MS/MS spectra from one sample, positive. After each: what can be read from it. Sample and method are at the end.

Spectrum(spectrum="F1", charge="1+", prec_mz=437.3772, MZ=[437.3772, 419.3667, 203.1793, 215.1792, 95.0854, 121.1011, 109.1011, 147.1167, 191.1793, 107.0854, 135.1167, 420.3703, 123.1167, 161.1324, 133.1011, 119.0854, 69.0699, 149.1323, 159.1167, 201.1636, 83.0855, 229.1948, 255.2106, 81.0698, 349.2884, 233.1899, 145.1010, 367.2991], y=[100.0, 45.9, 19.0, 13.8, 13.3, 12.6, 11.8, 11.5, 11.3, 10.9, 10.0, 9.9, 8.9, 8.1, 7.9, 7.7, 7.6, 7.1, 6.6, 6.3, 6.2, 6.1, 6.0, 5.3, 4.9, 4.8, 4.4, 4.3], assignment=["C31H49O+ (precursor)", "C31H47+ (loss of H2O)", "C15H23+", "C16H23+", "C7H11+", "", "C8H13+", "C11H15+", "C14H23+", "C8H11+", "C10H15+", "", "C9H15+", "C12H17+", "C10H13+", "C9H11+", "C5H9+", "C11H17+", "C12H15+", "C15H21+", "C6H11+", "C17H25+", "C19H27+", "C6H9+", "C26H37+ (loss of C5H12O)", "C16H25O+", "C11H13+", "C26H39O+ (loss of C5H10)"])
Assignment: Ion formula C31H49O+; adduct and structure open. (p = 0.98). Eluted at 546 s.

Spectrum(spectrum="F2", charge="1+", prec_mz=550.4467, MZ=[311.2943, 137.1325, 286.2012, 95.0855, 81.0699, 165.1274, 86.0600, 550.4454, 109.1012, 447.3833, 57.0702, 183.1382, 69.0700, 83.0855, 71.0855, 67.0544, 97.1011, 312.2977, 123.1167, 107.0855, 121.1012, 125.0959, 268.1906, 113.0597, 104.0706, 85.1012, 201.1489, 111.1167], y=[100.0, 80.1, 66.4, 65.4, 53.5, 33.3, 32.4, 27.7, 26.1, 21.1, 20.4, 17.6, 15.7, 15.4, 14.6, 12.4, 12.3, 11.1, 10.3, 9.8, 9.5, 9.4, 9.1, 8.8, 8.6, 8.6, 8.4, 6.6], assignment=["C20H39O2+", "C10H17+", "C15H28NO4+", "C7H11+", "C6H9+", "C11H17O+", "C4H8NO+", "C33H60NO5+ (precursor)", "C8H13+", "C29H51O3+", "C4H9+", "C11H19O2+", "C5H9+", "C6H11+", "C5H11+", "C5H7+", "C7H13+", "", "C9H15+", "C8H11+", "", "C8H13O+", "C15H26NO3+", "C6H9O2+", "C4H10NO2+", "C6H13+", "C11H21O3+", "C8H15+"])
Assignment: Ion formula C33H60NO5+; adduct and structure open. (p = 0.95). Eluted at 560 s.

Spectrum(spectrum="F3", charge="1+", prec_mz=649.5900, MZ=[95.0855, 109.1012, 81.0699, 149.1324, 123.1168, 135.1168, 121.1011, 107.0855, 163.1480, 127.1117, 69.0699, 649.5901, 133.1011, 147.1167, 161.1323, 177.1637, 93.0698, 153.1273, 83.0855, 119.0855, 175.1481, 99.0804, 137.1325, 203.1793, 67.0543, 189.1638, 97.1012, 71.0492], y=[100.0, 93.0, 72.0, 52.9, 52.8, 52.1, 43.8, 38.5, 37.1, 28.4, 27.1, 25.5, 24.5, 23.1, 23.0, 22.8, 22.1, 21.9, 21.0, 20.7, 20.5, 19.6, 19.4, 18.7, 18.2, 17.7, 17.0, 13.6], assignment=["C7H11+", "C8H13+", "C6H9+", "C11H17+", "C9H15+", "C10H15+", "", "C8H11+", "C12H19+", "C8H15O+", "C5H9+", "C45H77O2+ (precursor)", "C10H13+", "C11H15+", "C12H17+", "C13H21+", "C7H9+", "C10H17O+", "C6H11+", "C9H11+", "C13H19+", "C6H11O+", "C10H17+", "C15H23+", "C5H7+", "C14H21+", "C7H13+", "C4H7O+"])
Assignment: Tentative composition C45H77O2+. (p = 0.89). Eluted at 562 s.

Spectrum(spectrum="F4", charge="1+", prec_mz=564.4624, MZ=[300.2167, 95.0855, 69.0700, 461.3987, 81.0699, 151.1481, 86.0600, 85.0648, 564.4599, 109.1012, 182.1539, 308.2944, 179.1429, 123.1167, 197.1537, 121.1011, 215.1643, 83.0855, 137.0960, 161.1323, 67.0543, 93.0699, 107.0855, 97.1011, 282.2063, 62.0603, 70.0653, 326.3060], y=[100.0, 82.8, 63.9, 54.5, 53.3, 50.7, 49.9, 47.0, 46.6, 41.4, 40.2, 38.1, 28.6, 22.5, 21.4, 20.8, 18.7, 17.3, 15.6, 14.3, 14.0, 13.9, 13.3, 13.0, 11.1, 10.8, 10.6, 10.1], assignment=["C16H30NO4+", "C7H11+", "C5H9+", "C30H53O3+", "C6H9+", "C11H19+", "C4H8NO+", "C5H9O+", "C34H62NO5+ (precursor)", "C8H13+", "C11H20NO+", "C20H38NO+", "C12H19O+", "C9H15+", "C12H21O2+", "", "C12H23O3+", "C6H11+", "C9H13O+", "C12H17+", "C5H7+", "C7H9+", "C8H11+", "C7H13+", "C16H28NO3+", "C2H8NO+", "C4H8N+", "C20H40NO2+"])
Assignment: Ion formula C34H62NO5+; adduct and structure open. (p = 0.99). Eluted at 570 s.

Spectrum(spectrum="F5", charge="1+", prec_mz=611.5394, MZ=[95.0855, 109.1012, 81.0699, 149.1324, 135.1168, 121.1012, 123.1167, 163.1481, 127.1117, 107.0855, 593.5300, 153.1273, 177.1637, 93.0699, 85.0648, 147.1169, 133.1011, 67.0543, 189.1638, 161.1323, 119.0854, 203.1794, 83.0854, 175.1479, 69.0700, 575.5170, 217.1951, 97.1013], y=[100.0, 99.9, 66.7, 64.0, 56.3, 52.2, 47.4, 45.7, 44.5, 43.3, 40.2, 36.9, 32.2, 29.4, 28.6, 28.1, 27.8, 24.8, 22.8, 22.6, 22.6, 22.5, 22.3, 20.1, 19.7, 19.7, 18.6, 16.7], assignment=["C7H11+", "C8H13+", "C6H9+", "C11H17+", "C10H15+", "", "C9H15+", "C12H19+", "C8H15O+", "C8H11+", "C41H69O2+ (loss of H2O)", "C10H17O+", "C13H21+", "C7H9+", "C5H9O+", "C11H15+", "C10H13+", "C5H7+", "C14H21+", "C12H17+", "C9H11+", "C15H23+", "C6H11+", "C13H19+", "C5H9+", "C41H67O+ (loss of 2 H2O)", "C16H25+", "C7H13+"])
Assignment: Ion C41H71O3+; neutral C41H70O3, RDBE 7; structure open. Eluted at 573 s.

Spectrum(spectrum="F6", charge="1+", prec_mz=647.3938, MZ=[563.3358, 545.3262, 311.1274, 647.3893, 564.3391, 298.1197, 517.3312, 629.3814, 299.1266, 81.0699, 95.0855, 527.3158, 109.1012, 569.3629, 546.3289, 74.0964, 335.2196, 559.3777, 325.1069, 67.0543, 57.0702, 93.0700, 135.1168, 111.0805, 121.1012, 535.3407, 107.0856, 133.1010], y=[100.0, 39.6, 29.8, 19.5, 17.1, 16.7, 13.2, 12.4, 11.0, 10.0, 9.2, 8.5, 8.1, 7.9, 7.1, 7.0, 7.0, 6.6, 6.4, 5.8, 5.8, 5.6, 5.5, 5.1, 4.9, 4.6, 4.6, 4.6], assignment=["C35H47O6+ (loss of C5H8O)", "C35H45O5+", "C19H19O4+", "C40H55O7+ (precursor)", "", "C18H18O4+•", "C34H45O4+", "C40H53O6+ (loss of H2O)", "C18H19O4+", "C6H9+", "C7H11+", "C35H43O4+", "C8H13+", "C38H49O4+ (loss of C2H6O3)", "", "", "", "C37H51O4+ (loss of C3H4O3)", "C19H17O5+", "C5H7+", "C4H9+", "C7H9+", "C10H15+", "C7H11O+", "", "C34H47O5+", "C8H11+", "C10H13+"])
Assignment: Ion C40H55O7+; neutral C40H54O7, RDBE 14; structure open. Eluted at 574 s.

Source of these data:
Species: Alternaria
Instrument: Q Exactive
Study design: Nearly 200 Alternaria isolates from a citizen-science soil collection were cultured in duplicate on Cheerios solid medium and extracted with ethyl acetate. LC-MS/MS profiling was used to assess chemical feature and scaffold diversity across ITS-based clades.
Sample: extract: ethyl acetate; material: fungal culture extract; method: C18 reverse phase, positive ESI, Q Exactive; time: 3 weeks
Study: Chemical and Genetic Fungal Diversity
